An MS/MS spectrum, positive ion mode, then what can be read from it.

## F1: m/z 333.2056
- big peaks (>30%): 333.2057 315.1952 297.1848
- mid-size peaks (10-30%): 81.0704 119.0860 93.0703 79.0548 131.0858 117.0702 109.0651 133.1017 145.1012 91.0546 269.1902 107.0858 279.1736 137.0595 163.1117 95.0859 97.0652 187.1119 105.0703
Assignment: Peaks explained: 315.1952 C20H27O3+, 297.1848 C20H25O2+, 119.0860 C9H11+, 81.0704 C6H9+. The ion is C20H29O4+. RT 3.7 min.

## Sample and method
Organism: Rivularia
Acquired on: Q Exactive
Study design: Native metabolomics screen of a marine Rivularia cyanobacteria extract and its fractions for chymotrypsin-binding protease inhibitors. Purified compounds and SPE fractions were analysed by LC-MS/MS.
This injection: method: metabolomics LC-MS/MS, positive mode, Q Exactive
Data set: Native Metabolomics Protease Inhibitor Screening of Cyanobacteria Extracts
